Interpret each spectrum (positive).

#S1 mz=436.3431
strong (>30%): 149.0236 [C8H5O3+]
medium (5-30%): 57.0705 [C4H9+] 71.0859 [C5H11+] 167.0341 [C8H7O4+] 172.1319 266.9111 342.1284 367.4549
weak (<5%): 51.9719 127.0939
Assignment: C26H46NO4+; most likely C26H42O4 as [M+NH4]+. No structure assigned. Confidence 0.90. Elutes at 500 s.
Ranked candidates for C26H42O4 [M+NH4]+: 0.11 Dinonyl phthalate, CCCCCCCCCOC(=O)c1ccccc1C(=O)OCCCCCCCCC; 0.05 Octyl decyl phthalate, CCCCCCCCCCOC(=O)c1ccccc1C(=O)OCCCCCCCC; 0.04 1-O-heptyl 2-O-undecyl benzene-1,2-dicarboxylate, CCCCCCCCCCCOC(=O)c1ccccc1C(=O)OCCCCCCC; 0.03 bis(2-ethylheptyl) benzene-1,2-dicarboxylate, CCCCCC(CC)COC(=O)c1ccccc1C(=O)OCC(CC)CCCCC; 0.77 none of these

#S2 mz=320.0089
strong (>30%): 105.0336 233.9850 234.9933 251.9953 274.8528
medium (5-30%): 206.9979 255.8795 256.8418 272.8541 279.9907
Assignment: Unknown. Elutes at 473 s.

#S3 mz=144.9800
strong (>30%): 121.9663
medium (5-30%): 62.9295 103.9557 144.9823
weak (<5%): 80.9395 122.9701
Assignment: No annotation. Elutes at 370 s.

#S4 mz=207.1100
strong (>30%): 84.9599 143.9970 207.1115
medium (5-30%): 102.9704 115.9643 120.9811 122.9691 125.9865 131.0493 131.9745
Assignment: No annotation. Elutes at 480 s.

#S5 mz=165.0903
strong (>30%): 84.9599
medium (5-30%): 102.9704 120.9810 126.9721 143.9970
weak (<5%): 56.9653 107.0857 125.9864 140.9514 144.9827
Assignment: No annotation. Elutes at 485 s.

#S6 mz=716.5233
strong (>30%): 81.0702 [C6H9+] 95.0857 [C7H11+] 575.5041 [C37H67O4+]
medium (5-30%): 57.0704 [C4H9+] 67.0546 [C5H7+] 71.0859 [C5H11+] 83.0858 [C6H11+] 109.1015 [C8H13+] 184.0738 [C5H15NO4P+] 576.5081
Assignment: Ion formula C39H75NO8P+; adduct and structure open. Confidence 1.00. Elutes at 329 s.

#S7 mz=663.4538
strong (>30%): 383.1412 [C22H24O4P+] 439.2038 [C26H32O4P+] 495.2663 [C30H40O4P+] 551.3290 [C34H48O4P+]
medium (5-30%): 57.0705 [C4H9+] 87.0443 327.0781 [C18H16O4P+] 440.2066 496.2699 607.3915 [C38H56O4P+ (C4H8 lost)]
Assignment: Ion formula C42H64O4P+; adduct and structure open. Confidence 0.95. Elutes at 357 s.

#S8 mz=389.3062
strong (>30%): 371.2950 [C25H39O2+ (H2O lost)]
medium (5-30%): 81.0702 [C6H9+] 95.0858 [C7H11+] 107.0858 [C8H11+] 109.1013 [C8H13+] 135.1169 [C10H15+] 161.1330 [C12H17+] 215.1799 [C16H23+] 321.2580 [C24H33+ (CH8O3 lost)] 339.2687 [C24H35O+ (CH6O2 lost)]
Assignment: Ion formula C25H41O3+; adduct and structure open. Confidence 1.00. Elutes at 323 s.
Ranked candidates for C25H42O4 [M+H-H2O]+: 0.23 Methyl Deoxycholate, COC(=O)CCC(C)C1CCC2C3CCC4CC(O)CCC4(C)C3CC(O)C12C; 0.03 COC1CCC2(C)C(CCC3C2CC(O)C2(C)C(C(C)CCC(=O)O)CCC32)C1; 0.74 none of these

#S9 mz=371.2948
strong (>30%): 371.2953 [C25H39O2+ precursor]
medium (5-30%): 81.0702 [C6H9+] 95.0857 [C7H11+] 107.0857 [C8H11+] 109.1013 [C8H13+] 121.1013 [C9H13+] 135.1169 [C10H15+] 149.1327 [C11H17+] 161.1327 [C12H17+] 215.1797 [C16H23+]
Assignment: Ion formula C25H39O2+; adduct and structure open. Confidence 1.00. May be an in-source fragment of S8. Elutes at 323 s.

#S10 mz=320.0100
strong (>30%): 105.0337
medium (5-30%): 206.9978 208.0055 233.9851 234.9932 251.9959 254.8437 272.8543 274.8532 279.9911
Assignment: No annotation. Elutes at 489 s.

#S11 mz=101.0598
strong (>30%): 55.0548 [C4H7+ (CH2O2 lost)] 56.0501 59.0497 [C3H7O+ (C2H2O lost)] 59.0609 83.0494 [C5H7O+ (H2O lost)] 101.0599 [C5H9O2+ precursor]
medium (5-30%): 55.0184 [C3H3O+ (C2H6O lost)] 73.0287 [C3H5O2+ (C2H4 lost)] 83.0244 89.0019
Assignment: C5H9O2+; most likely C5H8O2 as [M+H]+. No structure assigned. Confidence 0.94. Elutes at 521 s.
Ranked candidates for C5H8O2 [M+H]+: 0.25 5-valerolactone, O=C1CCCCO1; 0.11 pent-2-enoic acid, CCC=CC(=O)O; 0.03 4-ethyloxetan-2-one, CCC1CC(=O)O1; 0.03 Cyclobutanecarboxylic acid, O=C(O)C1CCC1; 0.58 none of these

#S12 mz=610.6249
strong (>30%): 282.2788 [C18H36NO+] 310.3097 [C20H40NO+]
medium (5-30%): 281.2948 [C18H37N2+] 283.2816 299.3051 [C18H39N2O+] 309.3259 [C20H41N2+] 311.3140 327.3370 [C20H43N2O+] 565.5675 [C36H73N2O2+ (C2H7N lost)]
weak (<5%): 566.5699
Assignment: Ion formula C38H80N3O2+; adduct and structure open. This ion alone may not settle the call. Confidence 0.91. Elutes at 431 s.

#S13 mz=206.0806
strong (>30%): 131.0493 [C9H7O+ (C2H5NO2 lost)]
medium (5-30%): 103.0542 [C8H7+] 113.9638 122.9692 129.0550 [C6H9O3+ (C5H3N lost)] 131.9744 146.0603 [C9H8NO+ (C2H4O2 lost)] 159.1174 163.0757 [C10H11O2+ (HNCO lost)] 206.0810 [C11H12NO3+ precursor]
Assignment: Ion formula C11H12NO3+; adduct and structure open. Confidence 0.99. Elutes at 486 s.

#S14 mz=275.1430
strong (>30%): 91.0544 [C7H7+] 105.0339 [C7H5O+] 129.0701 [C10H9+] 257.1326 [C20H17+ (H2O lost)]
medium (5-30%): 116.0708 117.0699 [C9H9+] 141.0702 [C11H9+] 143.0856 [C11H11+] 179.0862 [C14H11+ (C6H8O lost)] 275.1443 [C20H19O+ precursor]
Assignment: Ion formula C20H19O+; adduct and structure open. Confidence 1.00. Elutes at 327 s.

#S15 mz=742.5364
strong (>30%): 57.0341 [C3H5O+] 81.0702 [C6H9+] 95.0857 [C7H11+] 157.1227 [C9H17O2+] 601.5199 [C39H69O4+]
medium (5-30%): 59.0497 [C3H7O+] 67.0547 [C5H7+] 69.0704 [C5H9+] 87.0443 [C4H7O2+] 99.0806 [C6H11O+]
Assignment: Lipid: PE 36:3 (C41H76NO8P, [M+H]+). Elutes at 334 s.

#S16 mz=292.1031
strong (>30%): 121.0288 [C7H5O2+] 167.0343 [C8H7O4+] 197.0812 [C10H13O4+ (CH5NO4 lost)] 255.2112
medium (5-30%): 126.0549 [C6H8NO2+] 145.1017 215.1802 232.0824 [C9H14NO6+ (C2H4O2 lost)] 273.2212 274.0928 [C11H16NO7+ (H2O lost)]
Assignment: Ion formula C11H18NO8+; adduct and structure open. Confidence 0.99. Elutes at 520 s.
Ranked candidates: 0.28 N-acetylneuraminate, CC(=O)NC1C(O)CC(O)(C(=O)O)OC1C(O)C(O)CO as [M+H-H2O]+; 0.17 5-N-Acetyl-2-deoxy-2,3-didehydro-neuraminic acid, CC(=O)NC1C(O)C=C(C(=O)O)OC1C(O)C(O)CO as [M+H]+; 0.08 CC(=O)NC1C2CC(O)(OC1C(O)C(O)CO)C(=O)O2 as [M+H]+; 0.07 N-acetyl-2,7-anhydro-alpha-neuraminic acid, CC(=O)NC1C(O)CC2(C(=O)O)OC(C(O)CO)C1O2 as [M+H]+; 0.07 CC(=O)NC1C2CC(O)(C(=O)O)OC1C(O)C(CO)O2 as [M+H]+; 0.33 none of these

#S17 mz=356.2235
strong (>30%): 129.0700 [C10H9+] 131.0857 [C10H11+] 161.0964 [C11H13O+]
medium (5-30%): 91.0543 [C7H7+] 99.0442 [C5H7O2+] 117.0701 [C9H9+] 141.0700 [C11H9+] 245.1331 [C19H17+] 257.1331 [C20H17+ (C2H13NO3 lost)] 309.9012
Assignment: C22H30NO3+; most likely C22H26O3 as [M+NH4]+. No structure assigned. Confidence 0.95. Elutes at 326 s.

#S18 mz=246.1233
strong (>30%): 56.0501 [C3H6N+] 84.0446 [C4H6NO+] 91.0544 [C7H7+] 124.0871 [C6H10N3+] 129.0659 [C5H9N2O2+] 218.1292 [C12H16N3O+ (CO lost)] 246.1244 [C13H16N3O2+ precursor]
medium (5-30%): 85.0286 [C4H5O2+] 97.0760 [C5H9N2+] 136.0759 [C8H10NO+]
Assignment: Ion formula C13H16N3O2+; adduct and structure open. Confidence 0.99. Elutes at 360 s.
Ranked candidates for C13H15N3O2 [M+H]+: 0.26 Cc1c(N(C)C=O)c(=O)n(-c2ccccc2)n1C; 0.74 none of these

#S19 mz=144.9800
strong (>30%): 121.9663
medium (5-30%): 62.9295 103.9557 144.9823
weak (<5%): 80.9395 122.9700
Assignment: No annotation. Elutes at 381 s.

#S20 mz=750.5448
strong (>30%): 67.0547 [C5H7+] 79.0546 [C6H7+] 81.0703 [C6H9+] 91.0543 [C7H7+] 93.0700 [C7H9+] 95.0856 [C7H11+] 119.0857 [C9H11+] 361.2749 [C23H37O3+] 387.2900 [C25H39O3+] 390.2770 [C20H41NO4P+]
Assignment: Ion formula C43H77NO7P+; adduct and structure open. Confidence 0.96. Elutes at 339 s.

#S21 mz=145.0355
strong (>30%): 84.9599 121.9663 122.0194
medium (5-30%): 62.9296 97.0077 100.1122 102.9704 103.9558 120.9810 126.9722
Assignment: No annotation. Elutes at 498 s.

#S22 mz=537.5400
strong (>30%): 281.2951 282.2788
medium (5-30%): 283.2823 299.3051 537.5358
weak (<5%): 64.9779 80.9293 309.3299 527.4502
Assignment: No confident match or formula. Elutes at 392 s.

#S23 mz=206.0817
strong (>30%): 131.0494 [C9H7O+ (C2H5NO2 lost)]
medium (5-30%): 103.0545 [C8H7+] 122.0604 [C7H8NO+ (C4H4O2 lost)] 146.0602 [C9H8NO+ (C2H4O2 lost)] 147.0446 [C9H7O2+ (C2H5NO lost)] 159.1172 160.0759 [C10H10NO+ (CH2O2 lost)] 163.0755 [C10H11O2+ (HNCO lost)] 188.0708 [C11H10NO2+ (H2O lost)] 206.0810 [C11H12NO3+ precursor]
Assignment: C11H12NO3+; most likely C11H11NO3 as [M+H]+. No structure assigned. Confidence 0.81. Elutes at 514 s.

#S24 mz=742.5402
strong (>30%): 67.0548 [C5H7+] 81.0701 [C6H9+] 95.0857 [C7H11+] 601.5197 [C39H69O4+]
medium (5-30%): 57.0705 [C4H9+] 69.0703 [C5H9+] 83.0859 [C6H11+] 109.1015 [C8H13+] 121.1013 [C9H13+] 602.5248
Assignment: C41H77NO8P+; most likely C41H76NO8P as [M+H]+. No structure assigned. Confidence 0.95. Elutes at 461 s.

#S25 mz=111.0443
strong (>30%): 55.0549 [C4H7+ (C2O2 lost)] 69.0703 83.0495 [C5H7O+ (CO lost)] 111.0443 [C6H7O2+ precursor]
medium (5-30%): 55.0185 [C3H3O+ (C3H4O lost)] 67.0547 [C5H7+ (CO2 lost)] 69.0340 [C4H5O+ (C2H2O lost)] 83.0858 93.0702 95.0129 [C5H3O2+ (CH4 lost)]
Assignment: Ion formula C6H7O2+; adduct and structure open. Confidence 1.00. Elutes at 530 s.

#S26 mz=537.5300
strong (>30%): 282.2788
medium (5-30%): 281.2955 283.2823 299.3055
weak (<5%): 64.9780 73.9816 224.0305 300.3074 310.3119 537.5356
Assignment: Unknown. Elutes at 458 s.

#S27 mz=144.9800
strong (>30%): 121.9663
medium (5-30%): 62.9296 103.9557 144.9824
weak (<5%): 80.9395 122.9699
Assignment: No confident match or formula. Elutes at 414 s.

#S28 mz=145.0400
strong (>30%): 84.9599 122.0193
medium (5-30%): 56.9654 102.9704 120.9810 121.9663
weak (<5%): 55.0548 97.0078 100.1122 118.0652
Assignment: Unassigned. Elutes at 508 s.

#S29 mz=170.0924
strong (>30%): 95.0129 [C5H3O2+ (C2H9N3 lost)] 96.0683 109.0762 [C6H9N2+ (CH3NO2 lost)] 170.0927 [C7H12N3O2+ precursor]
medium (5-30%): 88.9528 97.0763 [C5H9N2+ (C2H3NO2 lost)] 124.0395 [C6H6NO2+ (CH6N2 lost)] 124.0871 [C6H10N3+ (CH2O2 lost)] 126.1028 [C6H12N3+ (CO2 lost)] 147.9452
Assignment: C7H12N3O2+; most likely C7H11N3O2 as [M+H]+. No structure assigned. Confidence 0.94. Elutes at 464 s.
Ranked candidates for C7H11N3O2 [M+H]+: 0.30 3-methylhistidine, Cn1cncc1CC(N)C(=O)O; 0.10 1-Methyl-L-histidine, Cn1cnc(CC(N)C(=O)O)c1; 0.60 none of these

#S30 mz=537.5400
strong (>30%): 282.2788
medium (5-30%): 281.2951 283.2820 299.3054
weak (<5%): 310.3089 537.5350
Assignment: Not annotated. Elutes at 369 s.

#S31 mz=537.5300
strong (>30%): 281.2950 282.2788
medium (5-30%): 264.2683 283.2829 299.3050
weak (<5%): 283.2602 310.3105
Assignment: Unassigned. Elutes at 345 s.

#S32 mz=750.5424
strong (>30%): 67.0547 [C5H7+] 79.0546 [C6H7+] 81.0702 [C6H9+] 91.0544 [C7H7+] 93.0701 [C7H9+] 95.0857 [C7H11+] 119.0859 [C9H11+] 361.2750 [C23H37O3+] 387.2893 [C25H39O3+] 390.2780
Assignment: Ion formula C43H77NO7P+; adduct and structure open. Class: Glycerophospholipids. Confidence 0.96. Elutes at 461 s.

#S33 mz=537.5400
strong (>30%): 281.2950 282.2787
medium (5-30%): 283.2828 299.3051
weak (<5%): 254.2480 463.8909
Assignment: Not annotated. Elutes at 403 s.

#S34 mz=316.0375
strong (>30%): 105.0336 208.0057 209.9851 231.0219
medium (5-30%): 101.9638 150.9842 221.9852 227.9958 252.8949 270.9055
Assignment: No annotation. Elutes at 470 s.

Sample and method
Source: Homo sapiens
Mass spectrometer: Q Exactive
Extract: methanol
Method: C18 positive ESI, Q Exactive
Material: urine
Clinical group: healthy
Dataset: Amerindians UrbanizationGradient
Tags: feces, urine, skin, urban
MassIVE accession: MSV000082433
